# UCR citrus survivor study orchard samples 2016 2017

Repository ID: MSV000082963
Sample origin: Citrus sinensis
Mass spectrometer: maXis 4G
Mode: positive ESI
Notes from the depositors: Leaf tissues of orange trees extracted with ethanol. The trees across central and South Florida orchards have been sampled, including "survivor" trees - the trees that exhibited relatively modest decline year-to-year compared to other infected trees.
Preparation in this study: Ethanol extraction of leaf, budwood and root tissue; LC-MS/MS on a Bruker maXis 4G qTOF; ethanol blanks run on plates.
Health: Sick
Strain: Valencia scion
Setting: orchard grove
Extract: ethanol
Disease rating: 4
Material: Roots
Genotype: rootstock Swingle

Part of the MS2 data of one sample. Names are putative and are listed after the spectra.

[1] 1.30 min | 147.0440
(74.948, 3%)
(91.051, 2%)
(117.063, 2%)
(118.060, 4%)
(119.050, 36%) = C8H7O+ loss of CO
(120.040, 3%)
(129.977, 2%)
(141.984, 2%)
(147.044, 100%) = C9H7O2+ precursor
[2] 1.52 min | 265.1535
(117.034, 7%) = C8H5O+
(145.029, 22%) = C9H5O2+
(149.060, 6%) = C9H9O2+
(177.055, 100%) = C10H9O3+ loss of C4H12N2
(178.059, 8%)
(248.130, 5%)
(265.156, 41%) = C14H21N2O3+ precursor
[3] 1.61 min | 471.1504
(85.029, 4%)
(129.055, 6%) = C6H9O3+
(147.067, 2%)
(163.039, 100%) = C9H7O3+
(164.043, 11%)
(325.092, 46%) = C15H17O8+
(326.097, 5%)
[4] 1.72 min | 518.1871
(85.030, 3%)
(129.052, 4%)
(168.056, 2%)
(178.017, 2%)
(187.075, 3%)
(193.050, 100%) = C10H9O4+
(194.052, 13%)
(207.063, 7%)
(209.047, 8%)
(210.048, 3%)
(232.099, 4%)
(249.060, 2%)
(259.097, 3%)
(321.130, 3%)
(331.104, 3%)
(355.105, 38%) = C19H17NO6+•
(356.109, 3%)
(371.098, 3%)
(398.184, 3%)
(498.589, 3%)
(501.161, 8%) = C22H29O13+ loss of NH3
(502.167, 3%)
[5] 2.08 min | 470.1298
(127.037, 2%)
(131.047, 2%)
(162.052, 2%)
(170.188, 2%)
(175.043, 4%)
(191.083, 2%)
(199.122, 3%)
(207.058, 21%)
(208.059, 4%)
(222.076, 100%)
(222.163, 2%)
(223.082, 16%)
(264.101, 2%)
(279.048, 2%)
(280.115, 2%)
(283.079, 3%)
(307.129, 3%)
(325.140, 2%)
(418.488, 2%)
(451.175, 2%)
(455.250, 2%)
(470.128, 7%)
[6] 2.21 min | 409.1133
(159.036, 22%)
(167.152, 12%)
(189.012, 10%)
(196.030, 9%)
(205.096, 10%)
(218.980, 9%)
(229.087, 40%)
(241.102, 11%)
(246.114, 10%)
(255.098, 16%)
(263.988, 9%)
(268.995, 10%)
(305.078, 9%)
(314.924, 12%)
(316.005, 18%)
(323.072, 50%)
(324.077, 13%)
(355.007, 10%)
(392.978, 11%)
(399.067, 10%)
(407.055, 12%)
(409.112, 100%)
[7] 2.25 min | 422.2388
(85.028, 6%) = C4H5O2+
(91.044, 5%)
(123.081, 10%) = C8H11O+
(125.095, 4%)
(134.060, 6%)
(137.132, 8%)
(147.125, 7%)
(151.075, 7%) = C9H11O2+
(167.071, 12%) = C9H11O3+
(179.144, 13%) = C12H19O+
(180.087, 4%) = C6H14NO5+
(187.086, 4%)
(189.130, 11%)
(207.139, 43%) = C13H19O2+
(208.140, 13%)
(225.148, 100%) = C13H21O3+
(226.151, 5%)
(243.159, 67%) = C13H23O4+
(244.157, 7%)
(260.101, 5%)
(317.130, 5%)
(405.215, 5%)
[8] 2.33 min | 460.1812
(97.028, 4%) = C5H5O2+
(116.049, 8%) = C8H6N+
(129.052, 7%)
(130.055, 4%)
(134.061, 59%) = C8H8NO+
(135.068, 4%)
(147.061, 6%)
(151.035, 3%)
(152.071, 100%) = C8H10NO2+
(153.056, 3%)
(153.075, 23%)
(159.112, 3%)
(161.132, 5%) = C12H17+
(177.127, 4%)
(181.050, 17%) = C9H9O4+
(211.136, 6%)
(224.044, 3%)
(229.087, 4%)
(243.136, 4%)
(343.109, 5%)
(458.210, 4%)
(458.250, 5%)
[9] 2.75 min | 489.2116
(95.014, 7%) = C5H3O2+
(95.049, 6%) = C6H7O+
(133.065, 7%) = C9H9O+
(161.061, 30%) = C10H9O2+
(161.131, 5%)
(175.077, 7%)
(220.179, 9%)
(351.162, 9%)
(365.171, 6%)
(369.170, 22%) = C22H25O5+
(383.182, 6%)
(395.148, 8%) = C23H23O6+ loss of C3H10O3
(409.199, 19%)
(413.159, 12%) = C23H25O7+ loss of C3H8O2
(427.210, 32%) = C25H31O6+ loss of CH2O3
(428.214, 7%)
(443.206, 26%) = C25H31O7+ loss of CH2O2
(445.221, 57%) = C25H33O7+ loss of CO2
(446.221, 16%)
(453.193, 12%)
(471.195, 11%)
(489.211, 100%) = C26H33O9+ precursor
[10] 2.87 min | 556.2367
(162.053, 13%)
(167.068, 5%)
(174.053, 12%)
(175.038, 80%) = C10H7O3+
(176.042, 17%)
(189.007, 6%)
(189.054, 7%) = C11H9O3+
(230.117, 13%)
(231.102, 100%) = C14H15O3+
(232.107, 12%)
(248.126, 24%)
(273.108, 5%)
(308.086, 5%)
(325.068, 8%)
(341.137, 8%)
(377.165, 6%) = C13H29O12+
(393.156, 46%) = C20H25O8+
(394.156, 11%)
(425.130, 8%)
(429.117, 5%)
(553.166, 7%)
(554.163, 22%)
[11] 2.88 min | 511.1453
(85.027, 2%)
(109.029, 3%)
(127.040, 7%) = C6H7O3+
(145.051, 3%)
(175.040, 18%) = C10H7O3+
(176.044, 3%)
(187.041, 4%)
(189.020, 2%)
(203.070, 11%) = C12H11O3+
(215.066, 2%)
(217.090, 2%)
(227.070, 14%) = C14H11O3+
(229.086, 3%)
(231.053, 6%)
(245.080, 100%) = C14H13O4+
(246.084, 15%)
(273.076, 6%) = C15H13O5+
(287.092, 5%) = C16H15O5+
(493.134, 23%) = C23H25O12+ loss of H2O
(494.136, 3%)
[12] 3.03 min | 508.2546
(95.050, 11%)
(159.081, 18%) = C11H11O+
(161.061, 29%)
(161.135, 13%)
(173.133, 11%) = C13H17+
(203.065, 12%)
(215.110, 12%)
(227.110, 12%)
(289.185, 20%)
(367.191, 12%) = C23H27O4+
(369.207, 17%) = C23H29O4+
(377.198, 37%) = C24H27NO3+•
(385.201, 14%) = C23H29O5+
(409.203, 17%) = C25H29O5+ loss of CH9NO4
(411.217, 21%) = C25H31O5+ loss of CH7NO4
(413.200, 28%)
(427.212, 49%) = C25H31O6+ loss of CH7NO3
(431.201, 12%)
(437.191, 11%)
(455.208, 16%) = C26H31O7+ loss of 2 H2O + NH3
(473.218, 100%) = C26H33O8+ loss of H2O + NH3
(474.223, 15%)
[13] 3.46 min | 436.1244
(231.054, 6%)
(259.048, 5%)
(272.093, 4%)
(274.072, 100%) = C14H12NO5+
(275.073, 17%)
(276.078, 3%)
(434.133, 2%)
(436.125, 79%) = C20H22NO10+ precursor
[14] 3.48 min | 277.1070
(79.054, 4%) = C6H7+
(137.000, 4%)
(145.067, 4%)
(203.033, 15%) = C11H7O4+ loss of C4H10O
(204.043, 5%)
(213.056, 12%)
(216.080, 9%)
(219.064, 7%)
(226.066, 4%)
(227.044, 6%)
(227.071, 16%) = C14H11O3+ loss of CH6O2
(229.049, 58%) = C13H9O4+ loss of C2H8O
(229.086, 5%) = C14H13O3+ loss of CH4O2
(230.052, 9%)
(243.064, 12%) = C14H11O4+ loss of CH6O
(243.092, 6%)
(259.096, 100%) = C15H15O4+ loss of H2O
(260.026, 4%)
(260.098, 22%)
(271.968, 4%)
(275.109, 5%)
(277.108, 29%) = C15H17O5+ precursor
[15] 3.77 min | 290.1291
(117.056, 1%)
(130.066, 41%) = C9H8N+
(131.066, 3%)
(132.046, 1%)
(144.045, 1%)
(161.070, 9%) = C9H9N2O+
(173.072, 2%)
(197.071, 1%)
(198.077, 2%)
(206.097, 3%) = C15H12N+ loss of C3H4N2O
(217.089, 1%)
(230.042, 1%)
(232.100, 4%)
(233.108, 33%) = C16H13N2+ loss of C2H3NO
(234.108, 2%)
(247.081, 2%)
(259.085, 1%)
(262.136, 1%)
(273.061, 2%)
(288.088, 2%)
(290.129, 100%) = C18H16N3O+ precursor
[16] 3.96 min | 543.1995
(213.038, 6%) = C7H10NaO6+
(228.907, 4%)
(243.107, 4%) = C8H19O8+
(262.797, 4%)
(281.078, 29%) = C15H14NaO4+
(282.086, 10%)
(282.124, 5%)
(283.094, 100%) = C15H16NaO4+
(284.097, 15%)
(284.124, 27%)
(285.125, 8%)
(299.091, 7%) = C17H15O5+
(301.104, 50%) = C15H18NaO5+
(302.111, 5%)
(315.087, 5%) = C17H15O6+
(324.121, 5%)
(419.119, 4%)
(450.116, 5%)
(461.687, 4%)
(507.501, 5%)
(510.008, 5%)
(519.006, 4%)
[17] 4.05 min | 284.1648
(168.091, 4%)
(180.081, 9%) = C13H10N+
(181.087, 22%)
(182.092, 5%)
(190.053, 4%)
(196.113, 100%) = C14H14N+ loss of C4H8O2
(197.118, 7%)
(198.122, 8%)
(210.092, 3%)
(210.127, 7%)
(210.997, 3%)
(211.131, 3%)
(216.094, 3%)
(222.129, 3%)
(224.141, 3%)
(226.124, 15%)
(227.981, 3%)
(228.025, 3%)
(238.155, 4%)
(266.153, 6%)
(282.270, 3%)
(284.162, 6%) = C18H22NO2+ precursor
[18] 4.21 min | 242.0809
(121.976, 1%)
(144.085, 1%)
(168.082, 2%)
(170.062, 1%)
(171.068, 1%)
(172.075, 2%)
(173.084, 1%)
(174.093, 1%)
(181.057, 1%)
(186.056, 1%) = C11H8NO2+ loss of C3H4O
(189.054, 1%)
(196.076, 1%) = C13H10NO+ loss of CH2O2
(199.065, 1%)
(200.070, 8%) = C12H10NO2+ loss of C2H2O
(209.045, 1%)
(214.088, 1%)
(227.058, 16%) = C13H9NO3+•
(242.081, 100%) = C14H12NO3+ precursor
[19] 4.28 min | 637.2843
(157.105, 3%)
(161.061, 9%)
(171.081, 4%)
(175.076, 3%)
(185.097, 3%)
(199.149, 3%)
(219.066, 3%)
(263.165, 4%)
(291.174, 3%)
(353.177, 4%)
(353.217, 5%) = C16H33O8+
(369.202, 3%)
(371.188, 10%)
(397.202, 6%) = C24H29O5+
(415.213, 37%) = C24H31O6+
(416.215, 9%)
(439.209, 3%)
(457.220, 8%)
(475.234, 100%) = C26H35O8+
(476.238, 24%)
(477.236, 4%)
(637.288, 5%) = C32H45O13+ precursor
[20] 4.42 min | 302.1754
(168.080, 35%)
(169.084, 11%)
(180.081, 16%)
(181.088, 58%)
(183.104, 12%) = C13H13N+•
(184.113, 46%)
(194.097, 13%)
(195.109, 11%)
(196.111, 93%) = C14H14N+
(198.127, 14%) = C14H16N+
(220.112, 11%) = C16H14N+ loss of C2H10O3
(222.129, 12%)
(226.123, 100%) = C15H16NO+ loss of C3H8O2
(227.123, 22%)
(236.145, 15%)
(238.157, 23%) = C14H22O3+•
(241.076, 27%)
(266.153, 60%) = C18H20NO+ loss of 2 H2O
(269.071, 12%)
(284.164, 26%) = C18H22NO2+ loss of H2O
(287.079, 46%)
(302.176, 12%) = C18H24NO3+ precursor
[21] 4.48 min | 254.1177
(77.040, 4%)
(95.048, 3%)
(105.033, 100%) = C7H5O+
(106.037, 5%)
(211.112, 2%)
(226.085, 3%)
(233.104, 3%)
(254.118, 42%) = C16H16NO2+ precursor
[22] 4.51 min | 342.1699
(77.041, 2%)
(105.033, 100%) = C7H5O+
(117.052, 2%)
(118.031, 2%)
(160.076, 11%) = C10H10NO+
(166.088, 2%)
(184.111, 2%)
(202.122, 19%) = C13H16NO+
(214.122, 4%)
(281.210, 2%)
(285.172, 3%)
(306.146, 4%)
(324.108, 3%)
(324.161, 64%)
(325.161, 14%)
(326.169, 4%)
(340.097, 5%)
[23] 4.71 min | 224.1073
(77.038, 2%)
(95.049, 2%)
(105.034, 100%) = C7H5O+
(106.038, 4%)
(224.107, 87%) = C15H14NO+ precursor
[24] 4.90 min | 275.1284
(115.057, 2%)
(144.058, 2%)
(158.084, 3%)
(168.058, 3%)
(170.965, 2%)
(173.101, 7%)
(185.060, 6%) = C12H9O2+ loss of C4H10O2
(195.072, 2%)
(202.086, 4%)
(213.055, 11%) = C13H9O3+ loss of C3H10O
(214.062, 11%) = C13H10O3+•
(229.085, 100%) = C14H13O3+ loss of C2H6O
(230.090, 20%)
(231.101, 7%) = C14H15O3+ loss of C2H4O
(272.015, 3%)
[25] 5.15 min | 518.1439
(259.049, 12%)
(273.064, 28%) = C14H11NO5+•
(274.071, 100%) = C14H12NO5+
(275.074, 22%)
(437.200, 2%)
(515.229, 2%)
(516.236, 2%)
(518.145, 26%) = C28H24NO9+ precursor

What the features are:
1 (147.0440): The ion is C9H7O2+. Confidence 0.99.
2 (265.1535): The ion is C14H21N2O3+. Likely class: Cinnamic acids and derivatives.
3 (471.1504): Ion C21H27O12+, likely [M+H]+ of C21H26O12; structure open. Confidence 0.98.
Chance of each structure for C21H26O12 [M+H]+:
  CC1OC(OCC2OC(Oc3ccc4ccc(=O)oc4c3)C(O)C(O)C2O)C(O)C(O)C1O (0.43)
  CC1OC(OC2C(Oc3ccc4ccc(=O)oc4c3)OC(CO)C(O)C2O)C(O)C(O)C1O (0.06)
  none of these (0.51)
4 (518.1871): The ion is C22H32NO13+. Likely class: Coumarins and derivatives.
5 (470.1298): Not annotated.
6 (409.1133): Not annotated.
7 (422.2388): Ion C19H36NO9+, likely [M+NH4]+ of C19H32O9; structure open. Confidence 0.92.
8 (460.1812): Ion C20H30NO11+, likely [M+H]+ of C20H29NO11; structure open.
9 (489.2116): Ion C26H33O9+, likely [M+H]+ of C26H32O9; structure open. Confidence 0.95.
10 (556.2367): Ion C26H38NO12+, likely [M+NH4]+ of C26H34O12; structure open. Confidence 0.90.
Chance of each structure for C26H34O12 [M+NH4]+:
  CC(C)=CCc1c(OC2OC(COC3OC(C)C(O)C(O)C3O)C(O)C(O)C2O)ccc2ccc(=O)oc12 (in silico) (0.15)
  CC(C)=CCc1cc2ccc(=O)oc2cc1OC1OC(COC2OC(C)C(O)C(O)C2O)C(O)C(O)C1O (in silico) (0.05)
  none of these (0.80)
11 (511.1453): Ion C23H27O13+, likely [M+H]+ of C23H26O13; structure open. Likely class: Coumarins and derivatives. Confidence 0.96.
Chance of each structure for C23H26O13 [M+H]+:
  CC1(C)Oc2ccc3ccc(=O)oc3c2C(O)C1OC1OC(COC(=O)CC(=O)O)C(O)C(O)C1O (in silico) (0.14)
  none of these (0.86)
12 (508.2546): The ion is C26H38NO9+.
13 (436.1244): Ion C20H22NO10+, likely [M+H]+ of C20H21NO10; structure open. Confidence 0.90.
14 (277.1070): Ion C15H17O5+, likely [M+H]+ of C15H16O5; structure open. Confidence 0.95.
15 (290.1291): Ion C18H16N3O+, likely [M+H]+ of C18H15N3O; structure open. Confidence 0.91.
16 (543.1995): The ion is C30H32NaO8+. Confidence 0.94.
17 (284.1648): The ion is C18H22NO2+.
18 (242.0809): Ion C14H12NO3+, likely [M+H]+ of C14H11NO3; structure open. Likely class: Quinolines and derivatives. Confidence 0.98.
Chance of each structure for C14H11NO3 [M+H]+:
  1,3-dihydroxy-N-methylacridone, Cn1c2ccccc2c(=O)c2c(O)cc(O)cc21 (0.49)
  3,8-dihydroxy-5-methylphenanthridin-6-one, Cn1c(=O)c2cc(O)ccc2c2ccc(O)cc21 (0.06)
  1,3-dihydroxy-8-methyl-10H-acridin-9-one, Cc1cccc2[nH]c3cc(O)cc(O)c3c(=O)c12 (0.05)
  none of these (0.40)
19 (637.2843): Ion C32H45O13+, likely [M+H]+ of C32H44O13; structure open. Confidence 0.92.
20 (302.1754): The ion is C18H24NO3+. Another ion of the same compound would help confirm this.
21 (254.1177): The ion is C16H16NO2+. Confidence 0.98.
22 (342.1699): The ion is C20H24NO4+.
23 (224.1073): The ion is C15H14NO+.
24 (275.1284): Ion C16H19O4+, likely [M+H]+ of C16H18O4; structure open.
Chance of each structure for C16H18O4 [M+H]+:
  CCOC(C)(C)C=Cc1cc2ccc(=O)oc2cc1O (in silico) (0.06)
  CCOC(C)(C)C1Cc2cc3ccc(=O)oc3cc2O1 (in silico) (0.05)
  CCOC1Cc2cc3ccc(=O)oc3cc2OC1(C)C (in silico) (0.03)
  none of these (0.86)
25 (518.1439): The ion is C28H24NO9+.
